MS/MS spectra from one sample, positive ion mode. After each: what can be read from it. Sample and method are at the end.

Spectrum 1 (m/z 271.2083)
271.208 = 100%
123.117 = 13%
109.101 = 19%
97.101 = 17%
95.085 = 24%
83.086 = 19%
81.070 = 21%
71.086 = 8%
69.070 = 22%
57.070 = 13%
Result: Ion C16H31OS+; neutral C16H30OS, RDBE 2; structure open. RT 6.5 min.
Annotated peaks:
57.070: C4H9+
69.070: C5H9+
71.086: C5H11+
81.070: C6H9+ loss of C10H22OS
83.086: C6H11+ loss of C10H20OS
95.085: C7H11+ loss of C9H20OS
97.101: C7H13+ loss of C9H18OS
109.101: C8H13+ loss of C8H18OS
123.117: C9H15+ loss of C7H16OS
271.208: C16H31OS+ (precursor)

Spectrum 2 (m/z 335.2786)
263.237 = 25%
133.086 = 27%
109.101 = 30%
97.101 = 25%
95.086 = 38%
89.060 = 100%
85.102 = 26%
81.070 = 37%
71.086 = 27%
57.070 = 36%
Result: Likely formula C18H38O5 ([M+H]+, ion C18H39O5+). RT 6.4 min.
Ranked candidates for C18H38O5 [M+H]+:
2-[2-[2-(2-decoxyethoxy)ethoxy]ethoxy]ethanol, CCCCCCCCCCOCCOCCOCCOCCO 0.22
not listed 0.78
Annotated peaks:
57.070: C4H9+
71.086: C5H11+
81.070: C6H9+
85.102: C6H13+
95.086: C7H11+
97.101: C7H13+
109.101: C8H13+
263.237: C18H31O+ loss of H8O4

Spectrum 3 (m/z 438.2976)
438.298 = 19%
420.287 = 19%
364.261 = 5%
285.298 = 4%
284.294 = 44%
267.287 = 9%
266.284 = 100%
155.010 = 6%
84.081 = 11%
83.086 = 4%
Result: C21H44NO6P, seen as [M+H]+: LPE O-16:1. Class: ether lysophosphatidylethanolamine. RT 6.4 min.
Annotated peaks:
83.086: C6H11+
84.081: C5H10N+
155.010: C3H8O5P+
266.284: C18H36N+ loss of C3H9O6P
284.294: C18H38NO+ loss of C3H7O5P
364.261: C18H39NO4P+ loss of C3H6O2
420.287: C21H43NO5P+ loss of H2O
438.298: C21H45NO6P+ (precursor)

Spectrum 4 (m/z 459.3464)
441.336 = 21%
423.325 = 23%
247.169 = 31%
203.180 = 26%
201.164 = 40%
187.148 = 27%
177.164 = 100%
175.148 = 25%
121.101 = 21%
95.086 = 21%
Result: Likely formula C29H46O4 ([M+H]+, ion C29H47O4+). Class: Prenol lipids. RT 6.5 min.
Annotated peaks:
95.086: C7H11+
121.101: C9H13+
175.148: C13H19+
177.164: C13H21+
187.148: C14H19+
201.164: C15H21+
203.180: C15H23+
247.169: C16H23O2+
423.325: C29H43O2+ loss of 2 H2O
441.336: C29H45O3+ loss of H2O

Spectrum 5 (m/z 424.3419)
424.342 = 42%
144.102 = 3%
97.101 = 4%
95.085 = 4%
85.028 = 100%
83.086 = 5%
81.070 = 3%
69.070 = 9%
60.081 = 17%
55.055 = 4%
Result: The ion is C25H46NO4+. Class: Fatty Acyls. RT 6.5 min.
Annotated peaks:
60.081: C3H10N+
69.070: C5H9+
83.086: C6H11+
85.028: C4H5O2+
424.342: C25H46NO4+ (precursor)

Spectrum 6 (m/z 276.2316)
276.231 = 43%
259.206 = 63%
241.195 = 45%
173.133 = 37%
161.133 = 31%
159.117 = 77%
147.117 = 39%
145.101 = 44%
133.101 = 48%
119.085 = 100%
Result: Best ion formula, uncertain: C18H30NO+. RT 6.5 min.
Annotated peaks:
119.085: C9H11+ loss of C9H19NO
133.101: C10H13+ loss of C8H17NO
145.101: C11H13+ loss of C7H17NO
147.117: C11H15+ loss of C7H15NO
159.117: C12H15+ loss of C6H15NO
161.133: C12H17+ loss of C6H13NO
173.133: C13H17+ loss of C5H13NO
241.195: C18H25+ loss of H2O + NH3
259.206: C18H27O+ loss of NH3
276.231: C18H30NO+ (precursor)

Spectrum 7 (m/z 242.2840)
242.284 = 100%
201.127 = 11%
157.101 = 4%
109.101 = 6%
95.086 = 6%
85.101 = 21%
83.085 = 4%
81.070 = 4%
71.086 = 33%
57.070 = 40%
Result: The ion is C16H36N+. Class: Organonitrogen compounds. RT 6.6 min.
Annotated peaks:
57.070: C4H9+ loss of C12H27N
71.086: C5H11+ loss of C11H25N
83.085: C6H11+ loss of C10H25N
85.101: C6H13+ loss of C10H23N
242.284: C16H36N+ (precursor)

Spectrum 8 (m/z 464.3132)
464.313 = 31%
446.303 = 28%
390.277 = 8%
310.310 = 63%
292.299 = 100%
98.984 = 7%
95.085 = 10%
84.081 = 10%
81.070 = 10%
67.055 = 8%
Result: Likely formula C23H46NO6P ([M+H]+, ion C23H47NO6P+). Class: Glycerophospholipids. RT 6.6 min.
Ranked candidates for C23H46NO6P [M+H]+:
CCCCCC=CCC=CCCCCCCCCNCCOP(=O)(O)OCC(O)CO (in silico) 0.13
not listed 0.87
Annotated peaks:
67.055: C5H7+
81.070: C6H9+
84.081: C5H10N+
95.085: C7H11+
98.984: H4O4P+
292.299: C20H38N+ loss of C3H9O6P
310.310: C20H40NO+ loss of C3H7O5P
390.277: C20H41NO4P+ loss of C3H6O2
446.303: C23H45NO5P+ loss of H2O
464.313: C23H47NO6P+ (precursor)

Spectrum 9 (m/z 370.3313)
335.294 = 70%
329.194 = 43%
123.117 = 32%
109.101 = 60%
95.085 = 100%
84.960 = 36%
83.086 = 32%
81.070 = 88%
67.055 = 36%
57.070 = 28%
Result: Likely formula C22H43NO3 ([M+H]+, ion C22H44NO3+). RT 6.6 min.
Annotated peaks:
57.070: C4H9+
67.055: C5H7+
81.070: C6H9+
83.086: C6H11+
95.085: C7H11+
109.101: C8H13+
123.117: C9H15+
335.294: C22H39O2+ loss of H2O + NH3

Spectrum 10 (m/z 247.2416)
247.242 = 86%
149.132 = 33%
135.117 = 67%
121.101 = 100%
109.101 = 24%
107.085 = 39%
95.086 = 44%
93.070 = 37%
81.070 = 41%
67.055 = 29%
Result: The ion is C18H31+. RT 6.4 min.
Annotated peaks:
67.055: C5H7+ loss of C13H24
81.070: C6H9+ loss of C12H22
93.070: C7H9+ loss of C11H22
95.086: C7H11+ loss of C11H20
107.085: C8H11+ loss of C10H20
109.101: C8H13+ loss of C10H18
121.101: C9H13+ loss of C9H18
135.117: C10H15+ loss of C8H16
149.132: C11H17+ loss of C7H14
247.242: C18H31+ (precursor)

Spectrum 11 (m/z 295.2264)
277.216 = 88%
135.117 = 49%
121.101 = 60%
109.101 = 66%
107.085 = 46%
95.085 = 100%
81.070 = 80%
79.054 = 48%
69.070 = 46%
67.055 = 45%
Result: The ion is C18H31O3+. RT 6.4 min.
Annotated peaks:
67.055: C5H7+
69.070: C5H9+
79.054: C6H7+
81.070: C6H9+
95.085: C7H11+
107.085: C8H11+ loss of C10H20O3
109.101: C8H13+ loss of C10H18O3
121.101: C9H13+ loss of C9H18O3
135.117: C10H15+ loss of C8H16O3
277.216: C18H29O2+ loss of H2O

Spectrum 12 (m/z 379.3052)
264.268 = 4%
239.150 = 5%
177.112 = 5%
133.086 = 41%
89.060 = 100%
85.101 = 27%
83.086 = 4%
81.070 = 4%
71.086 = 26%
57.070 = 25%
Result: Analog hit: Laureth-5 | CCCCCCCCCCCCOCCOCCOCCOCCOCCO | [M+H]+ | delta -28.0313 | -C2H4. That gives C20H42O6 ([M+H]+). Likely change: C2H4 fewer (chain two carbons shorter). The formula is firmer than the structure. RT 6.4 min.
Annotated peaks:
57.070: C4H9+
71.086: C5H11+
83.086: C6H11+
85.101: C6H13+
89.060: C4H9O2+
133.086: C6H13O3+
177.112: C8H17O4+
239.150: C10H23O6+ loss of C10H20

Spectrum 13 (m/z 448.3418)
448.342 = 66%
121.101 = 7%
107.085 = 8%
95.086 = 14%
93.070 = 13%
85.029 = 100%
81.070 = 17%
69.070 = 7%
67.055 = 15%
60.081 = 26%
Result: [M+H]+ of CAR 20:4, C27H45NO4; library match, given at the level the spectrum supports. RT 6.5 min.
Annotated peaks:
60.081: C3H10N+
67.055: C5H7+
69.070: C5H9+
81.070: C6H9+
85.029: C4H5O2+
93.070: C7H9+
95.086: C7H11+
107.085: C8H11+
121.101: C9H13+
448.342: C27H46NO4+ (precursor)

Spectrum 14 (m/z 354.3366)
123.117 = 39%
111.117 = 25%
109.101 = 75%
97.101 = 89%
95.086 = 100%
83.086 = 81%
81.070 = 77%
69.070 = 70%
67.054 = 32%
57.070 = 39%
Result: The ion is C22H44NO2+. RT 6.5 min.
Annotated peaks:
57.070: C4H9+
67.054: C5H7+
69.070: C5H9+
81.070: C6H9+
83.086: C6H11+
95.086: C7H11+
97.101: C7H13+
109.101: C8H13+
111.117: C8H15+
123.117: C9H15+

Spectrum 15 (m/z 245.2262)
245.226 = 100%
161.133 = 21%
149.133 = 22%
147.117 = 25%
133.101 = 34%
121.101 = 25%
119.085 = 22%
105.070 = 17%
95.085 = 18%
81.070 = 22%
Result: The ion is C18H29+. RT 6.5 min.
Annotated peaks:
81.070: C6H9+ loss of C12H20
95.085: C7H11+ loss of C11H18
105.070: C8H9+ loss of C10H20
119.085: C9H11+ loss of C9H18
121.101: C9H13+ loss of C9H16
133.101: C10H13+ loss of C8H16
147.117: C11H15+ loss of C7H14
149.133: C11H17+ loss of C7H12
161.133: C12H17+ loss of C6H12
245.226: C18H29+ (precursor)

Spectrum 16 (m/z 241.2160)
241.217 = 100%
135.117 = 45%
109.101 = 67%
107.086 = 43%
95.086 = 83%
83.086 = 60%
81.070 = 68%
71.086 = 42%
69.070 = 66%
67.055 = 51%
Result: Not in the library, but it fragments like FA 18:1 offset by -42.0470 = -C3H6. Ion C15H29O2+, neutral C15H28O2. Probably C3H6 fewer (shorter chain); the site is not known. The scaffold is a hypothesis. RT 6.5 min.
Annotated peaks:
67.055: C5H7+ loss of C10H22O2
69.070: C5H9+ loss of C10H20O2
71.086: C5H11+ loss of C10H18O2
81.070: C6H9+ loss of C9H20O2
83.086: C6H11+ loss of C9H18O2
95.086: C7H11+ loss of C8H18O2
107.086: C8H11+ loss of C7H18O2
109.101: C8H13+ loss of C7H16O2
241.217: C15H29O2+ (precursor)

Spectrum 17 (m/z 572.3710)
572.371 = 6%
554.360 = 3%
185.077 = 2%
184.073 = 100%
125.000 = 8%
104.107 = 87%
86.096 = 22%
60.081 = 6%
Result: Lipid: LPC 22:4 (C30H54NO7P, [M+H]+). RT 6.5 min.
Annotated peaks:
60.081: C3H10N+
86.096: C5H12N+
104.107: C5H14NO+
125.000: C2H6O4P+
184.073: C5H15NO4P+
572.371: C30H55NO7P+ (precursor)

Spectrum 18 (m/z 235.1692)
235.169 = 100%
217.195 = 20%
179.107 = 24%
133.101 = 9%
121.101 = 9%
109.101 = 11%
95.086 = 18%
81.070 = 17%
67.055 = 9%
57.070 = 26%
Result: Likely formula C15H22O2 ([M+H]+, ion C15H23O2+). RT 6.4 min.
Ranked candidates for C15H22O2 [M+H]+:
3,5-Ditert-butyl-4-hydroxybenzaldehyde, CC(C)(C)c1cc(C=O)cc(C(C)(C)C)c1O 0.22
3,5-Di-tert-butylsalicylaldehyde, CC(C)(C)c1cc(C=O)c(O)c(C(C)(C)C)c1 0.13
3,5-Di-tert-butylbenzoic acid, CC(C)(C)c1cc(C(=O)O)cc(C(C)(C)C)c1 0.04
not listed 0.61
Annotated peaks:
57.070: C4H9+ loss of C11H14O2
67.055: C5H7+ loss of C10H16O2
81.070: C6H9+ loss of C9H14O2
95.086: C7H11+ loss of C8H12O2
109.101: C8H13+ loss of C7H10O2
121.101: C9H13+ loss of C6H10O2
133.101: C10H13+ loss of C5H10O2
179.107: C11H15O2+ loss of C4H8
235.169: C15H23O2+ (precursor)

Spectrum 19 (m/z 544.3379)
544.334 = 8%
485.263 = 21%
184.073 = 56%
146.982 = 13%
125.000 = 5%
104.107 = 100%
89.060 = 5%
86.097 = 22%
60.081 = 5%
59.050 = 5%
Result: [M+H]+ of LPC 20:4, C28H50NO7P. RT 6.5 min.
Annotated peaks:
59.050: C3H7O+
60.081: C3H10N+
86.097: C5H12N+
104.107: C5H14NO+
125.000: C2H6O4P+
184.073: C5H15NO4P+
544.334: C28H51NO7P+ (precursor)

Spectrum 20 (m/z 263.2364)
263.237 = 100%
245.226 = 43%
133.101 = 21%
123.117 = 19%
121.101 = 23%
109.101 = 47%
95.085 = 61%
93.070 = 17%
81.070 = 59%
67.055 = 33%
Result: The ion is C18H31O+. Class: Fatty Acyls. RT 6.4 min.
Annotated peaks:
67.055: C5H7+ loss of C13H24O
81.070: C6H9+ loss of C12H22O
93.070: C7H9+ loss of C11H22O
95.085: C7H11+ loss of C11H20O
109.101: C8H13+ loss of C10H18O
121.101: C9H13+ loss of C9H18O
123.117: C9H15+ loss of C9H16O
133.101: C10H13+ loss of C8H18O
245.226: C18H29+ loss of H2O
263.237: C18H31O+ (precursor)

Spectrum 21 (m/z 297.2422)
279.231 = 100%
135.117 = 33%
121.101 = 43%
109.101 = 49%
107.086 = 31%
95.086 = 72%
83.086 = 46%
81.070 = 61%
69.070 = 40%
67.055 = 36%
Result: The ion is C18H33O3+. RT 6.4 min.
Annotated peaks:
67.055: C5H7+
69.070: C5H9+
81.070: C6H9+
83.086: C6H11+
95.086: C7H11+
107.086: C8H11+ loss of C10H22O3
109.101: C8H13+ loss of C10H20O3
121.101: C9H13+ loss of C9H20O3
135.117: C10H15+ loss of C8H18O3
279.231: C18H31O2+ loss of H2O

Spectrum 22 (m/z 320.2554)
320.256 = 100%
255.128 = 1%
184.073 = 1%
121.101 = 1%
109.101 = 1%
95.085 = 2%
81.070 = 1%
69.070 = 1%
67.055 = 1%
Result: The ion is C18H35NNaO2+. This ion alone may not settle the call. RT 6.4 min.
Annotated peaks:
67.055: C5H7+
69.070: C5H9+
81.070: C6H9+
95.085: C7H11+
109.101: C8H13+
121.101: C9H13+ loss of C9H22NNaO2
320.256: C18H35NNaO2+ (precursor)

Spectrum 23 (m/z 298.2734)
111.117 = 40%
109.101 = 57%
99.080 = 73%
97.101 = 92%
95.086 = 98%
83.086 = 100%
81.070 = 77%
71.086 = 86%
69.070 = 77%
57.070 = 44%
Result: The ion is C18H36NO2+. RT 6.4 min.
Annotated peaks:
57.070: C4H9+
69.070: C5H9+
71.086: C5H11+
81.070: C6H9+
83.086: C6H11+
95.086: C7H11+
97.101: C7H13+
99.080: C6H11O+ loss of C12H25NO
109.101: C8H13+ loss of C10H23NO2
111.117: C8H15+ loss of C10H21NO2

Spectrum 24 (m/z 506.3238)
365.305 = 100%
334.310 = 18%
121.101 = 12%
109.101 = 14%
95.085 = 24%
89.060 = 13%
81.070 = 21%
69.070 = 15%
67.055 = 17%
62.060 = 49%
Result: lysophosphatidylethanolamine; LPE 20:2; C25H48NO7P; [M+H]+. RT 6.6 min.
Annotated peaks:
62.060: C2H8NO+
67.055: C5H7+
69.070: C5H9+
81.070: C6H9+
95.085: C7H11+
109.101: C8H13+
121.101: C9H13+
334.310: C22H40NO+ loss of C3H9O6P
365.305: C23H41O3+ loss of C2H8NO4P

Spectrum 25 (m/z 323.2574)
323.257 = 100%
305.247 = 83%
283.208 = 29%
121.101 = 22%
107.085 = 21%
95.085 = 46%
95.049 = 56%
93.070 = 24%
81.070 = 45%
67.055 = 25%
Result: The ion is C20H35O3+. RT 6.5 min.
Annotated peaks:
67.055: C5H7+
81.070: C6H9+
93.070: C7H9+
95.049: C6H7O+
95.085: C7H11+
107.085: C8H11+
121.101: C9H13+
305.247: C20H33O2+ loss of H2O
323.257: C20H35O3+ (precursor)

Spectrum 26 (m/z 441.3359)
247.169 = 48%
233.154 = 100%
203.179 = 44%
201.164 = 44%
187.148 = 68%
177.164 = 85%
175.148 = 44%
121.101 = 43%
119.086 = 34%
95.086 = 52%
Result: Level 3: related to the [M+H-2H2O]+ ion of Obeticholic acid, CCC1C(O)C2C3CCC(C(C)CCC(=O)O)C3(C)CCC2C2(C)CCC(O)CC12, with +C3H4O (+56.0262 Da). Ion formula C29H45O3+. The link is tentative. RT 6.5 min.
Annotated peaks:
95.086: C7H11+
119.086: C9H11+
121.101: C9H13+
175.148: C13H19+
177.164: C13H21+
187.148: C14H19+
201.164: C15H21+
203.179: C15H23+
233.154: C15H21O2+
247.169: C16H23O2+ loss of C13H22O

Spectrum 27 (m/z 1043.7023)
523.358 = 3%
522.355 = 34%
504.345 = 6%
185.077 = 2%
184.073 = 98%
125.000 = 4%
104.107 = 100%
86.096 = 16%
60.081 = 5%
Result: The ion is C52H105N2O14P2+. Class: Glycerophospholipids. RT 6.4 min.
Annotated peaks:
60.081: C3H10N+
86.096: C5H12N+
104.107: C5H14NO+
125.000: C2H6O4P+
184.073: C5H15NO4P+
504.345: C26H51NO6P+

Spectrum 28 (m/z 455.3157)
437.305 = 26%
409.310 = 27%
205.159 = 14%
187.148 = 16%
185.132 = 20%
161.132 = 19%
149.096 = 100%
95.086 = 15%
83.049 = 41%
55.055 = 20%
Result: The ion is C29H43O4+. RT 6.5 min.
Annotated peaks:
55.055: C4H7+
83.049: C5H7O+
95.086: C7H11+
149.096: C10H13O+
161.132: C12H17+
185.132: C14H17+
187.148: C14H19+
205.159: C14H21O+
409.310: C28H41O2+ loss of CH2O2
437.305: C29H41O3+ loss of H2O

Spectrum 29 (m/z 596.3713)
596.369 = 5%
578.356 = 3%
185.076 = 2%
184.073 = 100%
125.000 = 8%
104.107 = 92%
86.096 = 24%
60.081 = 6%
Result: Lipid: LPC 24:6 (C32H54NO7P, [M+H]+). RT 6.5 min.
Annotated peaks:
60.081: C3H10N+
86.096: C5H12N+
104.107: C5H14NO+
125.000: C2H6O4P+
184.073: C5H15NO4P+
596.369: C32H55NO7P+ (precursor)

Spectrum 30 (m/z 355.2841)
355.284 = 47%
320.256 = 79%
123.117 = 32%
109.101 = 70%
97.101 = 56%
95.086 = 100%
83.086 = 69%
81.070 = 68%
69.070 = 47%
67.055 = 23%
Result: The ion is C21H39O4+. RT 6.5 min.
Annotated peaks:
67.055: C5H7+
69.070: C5H9+
81.070: C6H9+
83.086: C6H11+
95.086: C7H11+
97.101: C7H13+
109.101: C8H13+
123.117: C9H15+
355.284: C21H39O4+ (precursor)

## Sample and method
Organism: Mus musculus
Mass spectrometer: Q Exactive
Preparation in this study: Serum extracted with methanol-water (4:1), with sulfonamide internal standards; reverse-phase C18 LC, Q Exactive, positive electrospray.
Sample metadata: strain: C57BL/6N; material: serum; treatment: sleep deprivation; method: C18 reverse phase, positive mode, Q Exactive; extract: methanol-water (4:1)
Study: ONR Primary - plasma
Tags: sleep, GNPS, plasma, metabolomics
